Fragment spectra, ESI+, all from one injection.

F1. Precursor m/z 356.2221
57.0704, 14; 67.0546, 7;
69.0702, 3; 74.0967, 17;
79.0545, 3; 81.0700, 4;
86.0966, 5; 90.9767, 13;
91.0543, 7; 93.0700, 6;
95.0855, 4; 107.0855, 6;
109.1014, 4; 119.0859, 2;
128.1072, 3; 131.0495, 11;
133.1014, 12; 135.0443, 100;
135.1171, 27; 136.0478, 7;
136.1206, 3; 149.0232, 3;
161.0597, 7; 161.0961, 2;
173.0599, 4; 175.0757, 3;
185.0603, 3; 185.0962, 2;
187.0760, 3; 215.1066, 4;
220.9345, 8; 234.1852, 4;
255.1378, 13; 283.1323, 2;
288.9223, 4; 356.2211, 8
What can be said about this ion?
Composition C22H30NO3+; not identified further. Class: Benzodioxoles. Eluted at 5.7 min.
Annotated peaks: 57.0704 C4H9+; 67.0546 C5H7+; 74.0967 C4H12N+; 81.0700 C6H9+; 86.0966 C5H12N+; 91.0543 C7H7+; 93.0700 C7H9+; 107.0855 C8H11+; 131.0495 C9H7O+; 133.1014 C10H13+; 135.0443 C8H7O2+; 135.1171 C10H15+; 161.0597 C10H9O2+; 234.1852 C15H24NO+; 255.1378 C17H19O2+; 356.2211 C22H30NO3+ precursor

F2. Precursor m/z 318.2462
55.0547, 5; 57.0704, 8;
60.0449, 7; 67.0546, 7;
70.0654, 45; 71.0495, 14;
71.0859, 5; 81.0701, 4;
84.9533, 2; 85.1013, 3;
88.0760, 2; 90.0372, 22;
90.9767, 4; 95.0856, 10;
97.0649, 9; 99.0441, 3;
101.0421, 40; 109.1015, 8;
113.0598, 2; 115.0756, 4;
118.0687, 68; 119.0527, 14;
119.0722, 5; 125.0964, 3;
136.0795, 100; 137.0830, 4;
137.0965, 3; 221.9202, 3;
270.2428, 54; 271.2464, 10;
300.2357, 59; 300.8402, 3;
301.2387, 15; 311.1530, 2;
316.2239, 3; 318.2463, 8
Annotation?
C17H36NO2S+; most likely C17H35NO2S as [M+H]+. No structure assigned. Eluted at 5.4 min.
Structure candidates for C17H35NO2S [M+H]+, most likely first: N-(1-hydroxy-4-methylsulfanylbutan-2-yl)dodecanamide, CCCCCCCCCCCC(=O)NC(CO)CCSC (23%); not listed (77%)
Annotated peaks: 55.0547 C4H7+; 57.0704 C4H9+; 60.0449 C2H6NO+; 67.0546 C5H7+; 70.0654 C4H8N+; 71.0495 C4H7O+; 71.0859 C5H11+; 81.0701 C6H9+; 90.0372 C3H8NS+; 95.0856 C7H11+; 97.0649 C6H9O+; 101.0421 C5H9S+; 109.1015 C8H13+; 118.0687 C5H12NS+; 119.0527 C5H11OS+; 136.0795 C5H14NOS+; 270.2428 C16H32NO2+; 300.2357 C17H34NOS+; 318.2463 C17H36NO2S+ precursor

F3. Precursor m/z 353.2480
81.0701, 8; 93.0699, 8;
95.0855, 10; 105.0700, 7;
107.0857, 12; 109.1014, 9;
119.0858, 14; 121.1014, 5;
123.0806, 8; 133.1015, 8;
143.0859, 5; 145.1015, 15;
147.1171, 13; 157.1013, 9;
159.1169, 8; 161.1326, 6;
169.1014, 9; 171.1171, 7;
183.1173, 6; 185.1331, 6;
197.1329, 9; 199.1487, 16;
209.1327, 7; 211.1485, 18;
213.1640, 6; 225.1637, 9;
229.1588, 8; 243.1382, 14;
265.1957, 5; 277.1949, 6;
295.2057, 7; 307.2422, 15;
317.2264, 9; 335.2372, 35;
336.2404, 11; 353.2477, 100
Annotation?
Composition C24H33O2+; not identified further. May be an in-source fragment. Eluted at 4.8 min.
Annotated peaks: 81.0701 C6H9+; 93.0699 C7H9+; 95.0855 C7H11+; 105.0700 C8H9+; 107.0857 C8H11+; 109.1014 C8H13+; 119.0858 C9H11+; 121.1014 C9H13+; 123.0806 C8H11O+; 133.1015 C10H13+; 143.0859 C11H11+; 145.1015 C11H13+; 147.1171 C11H15+; 157.1013 C12H13+; 159.1169 C12H15+; 161.1326 C12H17+; 169.1014 C13H13+; 171.1171 C13H15+; 183.1173 C14H15+; 185.1331 C14H17+; 197.1329 C15H17+; 199.1487 C15H19+; 209.1327 C16H17+; 211.1485 C16H19+; 213.1640 C16H21+; 225.1637 C17H21+; 229.1588 C16H21O+; 243.1382 C16H19O2+; 265.1957 C20H25+; 277.1949 C21H25+; 295.2057 C21H27O+; 307.2422 C23H31+; 317.2264 C24H29+; 335.2372 C24H31O+; 353.2477 C24H33O2+ precursor

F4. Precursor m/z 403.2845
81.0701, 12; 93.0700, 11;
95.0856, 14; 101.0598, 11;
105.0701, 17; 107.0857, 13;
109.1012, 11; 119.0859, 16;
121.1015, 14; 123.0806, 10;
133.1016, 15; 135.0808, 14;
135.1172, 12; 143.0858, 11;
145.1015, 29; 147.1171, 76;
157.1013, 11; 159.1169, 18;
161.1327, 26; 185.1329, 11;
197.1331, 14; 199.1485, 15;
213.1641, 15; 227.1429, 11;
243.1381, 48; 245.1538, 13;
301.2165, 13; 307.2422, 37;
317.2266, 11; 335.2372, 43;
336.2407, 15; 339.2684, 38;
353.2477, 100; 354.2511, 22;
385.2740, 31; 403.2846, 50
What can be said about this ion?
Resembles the [M+H-H2O]+ spectrum of 3-alpha-7-beta-12-keto (CC(CCC(=O)O)C1CCC2C3C(O)CC4CC(O)CCC4(C)C3CC(=O)C12C, m/z 389.2686); the precursor differs by +CH2. Ion formula C25H39O4+. The link is tentative. Eluted at 5.5 min.
Annotated peaks: 105.0701 C8H9+; 107.0857 C8H11+; 119.0859 C9H11+; 121.1015 C9H13+; 133.1016 C10H13+; 135.1172 C10H15+; 143.0858 C11H11+; 145.1015 C11H13+; 147.1171 C11H15+; 157.1013 C12H13+; 159.1169 C12H15+; 161.1327 C12H17+; 185.1329 C14H17+; 197.1331 C15H17+; 199.1485 C15H19+; 213.1641 C16H21+; 227.1429 C16H19O+; 243.1381 C16H19O2+; 245.1538 C16H21O2+; 307.2422 C23H31+; 317.2266 C24H29+; 335.2372 C24H31O+; 339.2684 C24H35O+; 353.2477 C24H33O2+; 385.2740 C25H37O3+; 403.2846 C25H39O4+ precursor

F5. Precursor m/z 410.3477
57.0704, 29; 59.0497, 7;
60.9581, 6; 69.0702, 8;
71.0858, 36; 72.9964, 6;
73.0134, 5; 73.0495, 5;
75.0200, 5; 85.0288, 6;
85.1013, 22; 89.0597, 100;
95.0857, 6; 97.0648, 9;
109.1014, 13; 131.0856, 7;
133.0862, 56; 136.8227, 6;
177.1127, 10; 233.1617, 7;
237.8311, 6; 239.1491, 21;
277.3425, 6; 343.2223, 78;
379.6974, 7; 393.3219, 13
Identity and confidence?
C21H48NO6+; most likely C21H44O6 as [M+NH4]+. No structure assigned. Class: Organooxygen compounds. Eluted at 5.8 min.
Structure candidates for C21H44O6 [M+NH4]+, most likely first: 2-[2-[2-[2-(2-undecoxyethoxy)ethoxy]ethoxy]ethoxy]ethanol, CCCCCCCCCCCOCCOCCOCCOCCOCCO (53%); not listed (47%)
Annotated peaks: 57.0704 C4H9+; 59.0497 C3H7O+; 69.0702 C5H9+; 71.0858 C5H11+; 85.0288 C4H5O2+; 85.1013 C6H13+; 95.0857 C7H11+; 97.0648 C6H9O+; 109.1014 C8H13+; 131.0856 C10H11+; 239.1491 C10H23O6+; 393.3219 C21H45O6+

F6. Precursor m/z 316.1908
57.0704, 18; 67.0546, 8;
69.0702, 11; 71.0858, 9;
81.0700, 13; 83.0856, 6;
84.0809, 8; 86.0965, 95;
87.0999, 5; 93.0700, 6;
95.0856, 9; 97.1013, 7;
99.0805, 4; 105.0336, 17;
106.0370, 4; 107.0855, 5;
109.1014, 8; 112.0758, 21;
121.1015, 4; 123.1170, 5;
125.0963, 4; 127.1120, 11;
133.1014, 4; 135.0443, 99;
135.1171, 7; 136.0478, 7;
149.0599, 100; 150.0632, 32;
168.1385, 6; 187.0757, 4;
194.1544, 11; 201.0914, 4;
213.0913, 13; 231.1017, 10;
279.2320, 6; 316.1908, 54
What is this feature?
C19H26NO3+; most likely C19H25NO3 as [M+H]+. No structure assigned. Class: Benzodioxoles. Eluted at 5.1 min.
Structure candidates for C19H25NO3 [M+H]+, most likely first: piperettine, O=C(CCCCC=Cc1ccc2c(c1)OCO2)N1CCCCC1 (18%); not listed (82%)
Annotated peaks: 57.0704 C4H9+; 67.0546 C5H7+; 69.0702 C5H9+; 71.0858 C5H11+; 81.0700 C6H9+; 83.0856 C6H11+; 84.0809 C5H10N+; 86.0965 C5H12N+; 93.0700 C7H9+; 95.0856 C7H11+; 97.1013 C7H13+; 105.0336 C7H5O+; 107.0855 C8H11+; 109.1014 C8H13+; 112.0758 C6H10NO+; 123.1170 C9H15+; 125.0963 C8H13O+; 127.1120 C8H15O+; 135.0443 C8H7O2+; 135.1171 C10H15+; 149.0599 C9H9O2+; 168.1385 C10H18NO+; 187.0757 C12H11O2+; 194.1544 C12H20NO+; 213.0913 C14H13O2+; 231.1017 C14H15O3+; 316.1908 C19H26NO3+ precursor

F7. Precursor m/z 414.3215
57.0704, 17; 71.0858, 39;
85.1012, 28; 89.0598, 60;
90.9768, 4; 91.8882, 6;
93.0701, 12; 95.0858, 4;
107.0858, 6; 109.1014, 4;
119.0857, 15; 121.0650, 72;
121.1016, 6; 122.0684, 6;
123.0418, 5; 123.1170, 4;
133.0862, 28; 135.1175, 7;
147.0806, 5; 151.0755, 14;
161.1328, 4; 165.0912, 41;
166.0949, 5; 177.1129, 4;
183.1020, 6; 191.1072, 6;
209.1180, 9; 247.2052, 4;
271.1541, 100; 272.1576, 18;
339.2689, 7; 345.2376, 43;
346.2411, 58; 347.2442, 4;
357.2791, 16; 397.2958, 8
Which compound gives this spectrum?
C23H44NO5+; most likely C23H40O5 as [M+NH4]+. No structure assigned. Eluted at 5.9 min.
Structure candidates for C23H40O5 [M+NH4]+, most likely first: nonoxynol 4, CCCCCCCCCc1ccc(OCCOCCOCCOCCO)cc1 (6%); CCCCCCC(C)(C)c1ccc(OCCOCCOCCOCCO)cc1 (4%); not listed (90%)
Annotated peaks: 57.0704 C4H9+; 71.0858 C5H11+; 85.1012 C6H13+; 93.0701 C7H9+; 95.0858 C7H11+; 107.0858 C8H11+; 109.1014 C8H13+; 119.0857 C9H11+; 121.0650 C8H9O+; 121.1016 C9H13+; 135.1175 C10H15+; 147.0806 C10H11O+; 151.0755 C9H11O2+; 161.1328 C12H17+; 165.0912 C10H13O2+; 183.1020 C10H15O3+; 191.1072 C12H15O2+; 209.1180 C12H17O3+; 271.1541 C14H23O5+; 397.2958 C23H41O5+

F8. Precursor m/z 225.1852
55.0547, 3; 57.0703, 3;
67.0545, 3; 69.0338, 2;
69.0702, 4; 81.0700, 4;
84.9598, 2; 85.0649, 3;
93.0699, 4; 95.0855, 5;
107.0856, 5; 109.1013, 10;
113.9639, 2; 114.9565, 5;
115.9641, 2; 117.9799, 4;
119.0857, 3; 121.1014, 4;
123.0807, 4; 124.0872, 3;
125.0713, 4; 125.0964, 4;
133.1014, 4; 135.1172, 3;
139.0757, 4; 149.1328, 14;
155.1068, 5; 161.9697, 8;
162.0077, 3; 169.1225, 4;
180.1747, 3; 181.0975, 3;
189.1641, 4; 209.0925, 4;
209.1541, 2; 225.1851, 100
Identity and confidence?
Composition C14H25O2+; not identified further. Eluted at 4.7 min.
Annotated peaks: 55.0547 C4H7+; 57.0703 C4H9+; 67.0545 C5H7+; 69.0338 C4H5O+; 69.0702 C5H9+; 81.0700 C6H9+; 85.0649 C5H9O+; 93.0699 C7H9+; 95.0855 C7H11+; 107.0856 C8H11+; 109.1013 C8H13+; 119.0857 C9H11+; 121.1014 C9H13+; 123.0807 C8H11O+; 125.0964 C8H13O+; 135.1172 C10H15+; 139.0757 C8H11O2+; 149.1328 C11H17+; 155.1068 C9H15O2+; 169.1225 C10H17O2+; 189.1641 C14H21+; 209.1541 C13H21O2+; 225.1851 C14H25O2+ precursor

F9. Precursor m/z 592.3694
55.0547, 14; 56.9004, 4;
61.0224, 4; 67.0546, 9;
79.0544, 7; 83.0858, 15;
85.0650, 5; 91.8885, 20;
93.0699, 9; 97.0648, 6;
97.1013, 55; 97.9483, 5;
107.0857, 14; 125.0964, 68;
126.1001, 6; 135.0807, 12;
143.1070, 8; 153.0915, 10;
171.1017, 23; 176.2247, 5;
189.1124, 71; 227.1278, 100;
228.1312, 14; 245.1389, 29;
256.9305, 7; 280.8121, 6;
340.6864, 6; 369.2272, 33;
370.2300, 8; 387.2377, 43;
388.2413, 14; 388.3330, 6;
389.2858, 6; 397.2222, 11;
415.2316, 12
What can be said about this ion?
C29H54NO11+; most likely C29H50O11 as [M+NH4]+. No structure assigned. Eluted at 4.7 min.
Annotated peaks: 55.0547 C4H7+; 67.0546 C5H7+; 79.0544 C6H7+; 83.0858 C6H11+; 85.0650 C5H9O+; 93.0699 C7H9+; 97.0648 C6H9O+; 97.1013 C7H13+; 107.0857 C8H11+; 125.0964 C8H13O+; 135.0807 C9H11O+; 143.1070 C8H15O2+; 153.0915 C9H13O2+; 171.1017 C9H15O3+; 189.1124 C9H17O4+; 227.1278 C12H19O4+; 245.1389 C12H21O5+; 369.2272 C20H33O6+; 387.2377 C20H35O7+; 415.2316 C21H35O8+

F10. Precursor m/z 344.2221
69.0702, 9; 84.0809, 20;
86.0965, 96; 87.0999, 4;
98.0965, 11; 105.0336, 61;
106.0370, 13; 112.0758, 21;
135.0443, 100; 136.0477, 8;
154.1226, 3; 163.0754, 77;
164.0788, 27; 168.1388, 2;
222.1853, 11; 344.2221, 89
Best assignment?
C21H29NO3, [M+H]+: Piperolein B or an isomer (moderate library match). O=C(CCCCCCC=Cc1ccc2c(c1)OCO2)N1CCCCC1. Eluted at 5.7 min.
Annotated peaks: 69.0702 C5H9+; 84.0809 C5H10N+; 86.0965 C5H12N+; 98.0965 C6H12N+; 112.0758 C6H10NO+; 135.0443 C8H7O2+; 154.1226 C9H16NO+; 163.0754 C10H11O2+; 168.1388 C10H18NO+; 222.1853 C14H24NO+; 344.2221 C21H30NO3+ precursor

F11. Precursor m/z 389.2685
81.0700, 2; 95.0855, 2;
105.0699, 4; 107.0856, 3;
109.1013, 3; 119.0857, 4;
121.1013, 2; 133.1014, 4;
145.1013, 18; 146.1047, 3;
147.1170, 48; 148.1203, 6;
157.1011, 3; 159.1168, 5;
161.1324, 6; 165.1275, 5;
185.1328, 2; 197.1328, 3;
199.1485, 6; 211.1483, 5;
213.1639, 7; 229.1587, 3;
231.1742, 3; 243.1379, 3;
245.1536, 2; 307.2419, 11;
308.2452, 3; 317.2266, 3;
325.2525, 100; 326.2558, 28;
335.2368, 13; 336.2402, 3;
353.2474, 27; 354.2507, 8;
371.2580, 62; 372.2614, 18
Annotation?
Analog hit: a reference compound | CC(C=CC(=O)O)C1CCC2C3CCC4CC(O)CCC4(C)C3CC(O)C12C | [M+H-H2O]+ | delta +15.9949 | +O. That gives C24H37O4+. The scaffold is a hypothesis. Eluted at 4.8 min.
Annotated peaks: 95.0855 C7H11+; 105.0699 C8H9+; 107.0856 C8H11+; 109.1013 C8H13+; 119.0857 C9H11+; 121.1013 C9H13+; 133.1014 C10H13+; 145.1013 C11H13+; 147.1170 C11H15+; 157.1011 C12H13+; 159.1168 C12H15+; 161.1324 C12H17+; 165.1275 C11H17O+; 185.1328 C14H17+; 199.1485 C15H19+; 211.1483 C16H19+; 213.1639 C16H21+; 229.1587 C16H21O+; 231.1742 C16H23O+; 245.1536 C16H21O2+; 325.2525 C23H33O+; 335.2368 C24H31O+; 353.2474 C24H33O2+; 371.2580 C24H35O3+

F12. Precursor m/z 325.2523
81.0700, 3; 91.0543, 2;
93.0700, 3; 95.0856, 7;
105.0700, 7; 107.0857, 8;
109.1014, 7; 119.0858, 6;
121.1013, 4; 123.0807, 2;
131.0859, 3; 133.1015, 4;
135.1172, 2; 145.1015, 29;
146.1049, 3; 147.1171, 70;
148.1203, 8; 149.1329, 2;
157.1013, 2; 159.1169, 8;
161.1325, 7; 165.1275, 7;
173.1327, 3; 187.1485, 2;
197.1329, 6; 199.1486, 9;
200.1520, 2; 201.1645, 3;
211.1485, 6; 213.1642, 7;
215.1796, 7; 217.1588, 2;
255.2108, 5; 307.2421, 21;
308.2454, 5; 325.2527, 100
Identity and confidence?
Composition C23H33O+; not identified further. Co-elutes with F11, which gives this ion as a fragment: possibly formed in the source. Eluted at 4.8 min.
Annotated peaks: 81.0700 C6H9+; 93.0700 C7H9+; 95.0856 C7H11+; 105.0700 C8H9+; 107.0857 C8H11+; 109.1014 C8H13+; 119.0858 C9H11+; 121.1013 C9H13+; 133.1015 C10H13+; 145.1015 C11H13+; 147.1171 C11H15+; 159.1169 C12H15+; 161.1325 C12H17+; 165.1275 C11H17O+; 173.1327 C13H17+; 197.1329 C15H17+; 199.1486 C15H19+; 201.1645 C15H21+; 211.1485 C16H19+; 213.1642 C16H21+; 215.1796 C16H23+; 255.2108 C19H27+; 307.2421 C23H31+; 325.2527 C23H33O+ precursor

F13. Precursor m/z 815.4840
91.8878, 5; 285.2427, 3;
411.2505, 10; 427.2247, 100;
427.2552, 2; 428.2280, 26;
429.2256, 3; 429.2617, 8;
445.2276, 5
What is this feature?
No confident match or formula. Eluted at 4.8 min.

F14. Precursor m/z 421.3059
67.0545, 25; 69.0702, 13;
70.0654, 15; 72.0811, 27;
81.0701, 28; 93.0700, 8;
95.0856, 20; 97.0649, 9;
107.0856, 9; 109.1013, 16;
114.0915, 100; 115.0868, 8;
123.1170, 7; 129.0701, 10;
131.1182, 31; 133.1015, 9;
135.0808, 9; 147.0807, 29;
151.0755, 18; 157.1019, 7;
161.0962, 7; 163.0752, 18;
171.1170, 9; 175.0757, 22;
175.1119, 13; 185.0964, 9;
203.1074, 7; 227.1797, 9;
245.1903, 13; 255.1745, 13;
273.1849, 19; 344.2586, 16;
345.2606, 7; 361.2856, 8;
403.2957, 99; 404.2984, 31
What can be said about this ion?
C24H41N2O4+; most likely C24H40N2O4 as [M+H]+. No structure assigned. Eluted at 4.6 min.
Annotated peaks: 67.0545 C5H7+; 69.0702 C5H9+; 70.0654 C4H8N+; 72.0811 C4H10N+; 81.0701 C6H9+; 93.0700 C7H9+; 95.0856 C7H11+; 97.0649 C6H9O+; 107.0856 C8H11+; 109.1013 C8H13+; 114.0915 C6H12NO+; 115.0868 C5H11N2O+; 123.1170 C9H15+; 129.0701 C10H9+; 131.1182 C6H15N2O+; 133.1015 C10H13+; 135.0808 C9H11O+; 147.0807 C10H11O+; 151.0755 C9H11O2+; 157.1019 C12H13+; 161.0962 C11H13O+; 163.0752 C10H11O2+; 171.1170 C13H15+; 175.0757 C11H11O2+; 175.1119 C12H15O+; 185.0964 C13H13O+; 203.1074 C13H15O2+; 227.1797 C17H23+; 245.1903 C17H25O+; 273.1849 C18H25O2+; 344.2586 C22H34NO2+; 361.2856 C22H37N2O2+; 403.2957 C24H39N2O3+

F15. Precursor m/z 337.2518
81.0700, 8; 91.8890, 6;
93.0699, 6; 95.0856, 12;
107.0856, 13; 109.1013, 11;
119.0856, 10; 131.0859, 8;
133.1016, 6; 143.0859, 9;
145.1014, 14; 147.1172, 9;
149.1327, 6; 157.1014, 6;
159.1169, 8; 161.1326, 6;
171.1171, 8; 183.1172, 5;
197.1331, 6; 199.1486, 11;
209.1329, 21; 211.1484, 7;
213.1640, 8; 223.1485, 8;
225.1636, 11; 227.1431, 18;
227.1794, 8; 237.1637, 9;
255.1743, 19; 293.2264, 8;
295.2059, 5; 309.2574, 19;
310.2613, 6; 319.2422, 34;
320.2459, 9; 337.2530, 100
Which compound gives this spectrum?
Composition C24H33O+; not identified further. Eluted at 4.7 min.
Annotated peaks: 81.0700 C6H9+; 93.0699 C7H9+; 95.0856 C7H11+; 107.0856 C8H11+; 109.1013 C8H13+; 119.0856 C9H11+; 131.0859 C10H11+; 133.1016 C10H13+; 143.0859 C11H11+; 145.1014 C11H13+; 147.1172 C11H15+; 149.1327 C11H17+; 157.1014 C12H13+; 159.1169 C12H15+; 161.1326 C12H17+; 171.1171 C13H15+; 183.1172 C14H15+; 197.1331 C15H17+; 199.1486 C15H19+; 209.1329 C16H17+; 211.1484 C16H19+; 213.1640 C16H21+; 223.1485 C17H19+; 225.1636 C17H21+; 227.1431 C16H19O+; 227.1794 C17H23+; 237.1637 C18H21+; 255.1743 C18H23O+; 293.2264 C22H29+; 295.2059 C21H27O+; 309.2574 C23H33+; 319.2422 C24H31+; 337.2530 C24H33O+ precursor

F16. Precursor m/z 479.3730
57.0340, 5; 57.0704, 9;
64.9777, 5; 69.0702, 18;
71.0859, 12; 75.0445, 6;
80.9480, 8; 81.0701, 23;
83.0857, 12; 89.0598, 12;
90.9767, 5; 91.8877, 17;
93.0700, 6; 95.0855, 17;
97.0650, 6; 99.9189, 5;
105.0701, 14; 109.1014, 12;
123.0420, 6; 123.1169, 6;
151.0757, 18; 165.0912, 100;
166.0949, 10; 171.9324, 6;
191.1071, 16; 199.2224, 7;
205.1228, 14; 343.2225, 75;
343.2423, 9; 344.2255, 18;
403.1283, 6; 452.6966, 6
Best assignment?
C29H51O5+; most likely C29H50O5 as [M+H]+. No structure assigned. Eluted at 5.6 min.
Structure candidates for C29H50O5 [M+H]+, most likely first: Cc1c(C)c2c(c(C)c1O)CCC(C)(CCCC(C)CCCC(C)(O)CCC(O)C(C)(C)O)O2 (28%); Cc1c(C)c2c(c(C)c1O)CCC(C)(CCCC(CO)CCCC(CO)CCCC(C)CO)O2 (8%); CCC(O)C(O)CCC(C)(O)CCCC(C)CCCC1(C)CCc2c(C)c(O)c(C)c(C)c2O1 (7%); not listed (57%)
Annotated peaks: 57.0340 C3H5O+; 57.0704 C4H9+; 69.0702 C5H9+; 71.0859 C5H11+; 75.0445 C3H7O2+; 81.0701 C6H9+; 83.0857 C6H11+; 93.0700 C7H9+; 95.0855 C7H11+; 97.0650 C6H9O+; 105.0701 C8H9+; 109.1014 C8H13+; 123.1169 C9H15+; 151.0757 C9H11O2+; 165.0912 C10H13O2+; 191.1071 C12H15O2+; 205.1228 C13H17O2+

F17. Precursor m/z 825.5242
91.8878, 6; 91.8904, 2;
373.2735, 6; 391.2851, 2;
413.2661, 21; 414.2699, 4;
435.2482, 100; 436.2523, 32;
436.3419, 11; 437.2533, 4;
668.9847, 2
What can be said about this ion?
No confident match or formula. Eluted at 4.7 min.

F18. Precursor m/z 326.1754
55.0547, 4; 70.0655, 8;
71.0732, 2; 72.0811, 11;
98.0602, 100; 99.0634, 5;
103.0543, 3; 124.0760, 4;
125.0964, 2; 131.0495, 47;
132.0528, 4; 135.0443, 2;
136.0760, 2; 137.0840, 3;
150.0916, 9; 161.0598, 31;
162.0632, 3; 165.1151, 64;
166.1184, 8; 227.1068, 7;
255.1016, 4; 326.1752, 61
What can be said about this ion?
Composition C20H24NO3+; not identified further. Class: Benzodioxoles. Eluted at 5.1 min.
Annotated peaks: 55.0547 C4H7+; 70.0655 C4H8N+; 72.0811 C4H10N+; 98.0602 C5H8NO+; 124.0760 C7H10NO+; 131.0495 C9H7O+; 150.0916 C9H12NO+; 161.0598 C10H9O2+; 165.1151 C10H15NO+•; 227.1068 C15H15O2+; 326.1752 C20H24NO3+ precursor

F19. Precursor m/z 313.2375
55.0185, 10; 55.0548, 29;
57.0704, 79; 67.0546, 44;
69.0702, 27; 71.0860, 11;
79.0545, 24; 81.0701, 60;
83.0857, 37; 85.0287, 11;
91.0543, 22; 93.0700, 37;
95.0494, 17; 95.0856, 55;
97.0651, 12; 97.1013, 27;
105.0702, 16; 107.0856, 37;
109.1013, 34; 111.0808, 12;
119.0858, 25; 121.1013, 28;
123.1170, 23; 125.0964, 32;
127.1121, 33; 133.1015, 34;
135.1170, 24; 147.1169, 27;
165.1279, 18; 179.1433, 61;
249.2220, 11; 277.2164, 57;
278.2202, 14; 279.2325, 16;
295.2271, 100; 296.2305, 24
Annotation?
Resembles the [M+H]+ spectrum of FA 18:2;O (m/z 297.2424); the precursor differs by +O. So [M+H]+ of C18H32O4. Likely change: an extra oxygen (hydroxylated or oxidized form). The scaffold is a hypothesis. Eluted at 4.9 min.
Annotated peaks: 55.0185 C3H3O+; 55.0548 C4H7+; 57.0704 C4H9+; 67.0546 C5H7+; 69.0702 C5H9+; 71.0860 C5H11+; 79.0545 C6H7+; 81.0701 C6H9+; 83.0857 C6H11+; 85.0287 C4H5O2+; 91.0543 C7H7+; 93.0700 C7H9+; 95.0494 C6H7O+; 95.0856 C7H11+; 97.0651 C6H9O+; 97.1013 C7H13+; 105.0702 C8H9+; 107.0856 C8H11+; 109.1013 C8H13+; 111.0808 C7H11O+; 119.0858 C9H11+; 121.1013 C9H13+; 123.1170 C9H15+; 125.0964 C8H13O+; 127.1121 C8H15O+; 133.1015 C10H13+; 135.1170 C10H15+; 147.1169 C11H15+; 165.1279 C11H17O+; 179.1433 C12H19O+; 277.2164 C18H29O2+; 295.2271 C18H31O3+
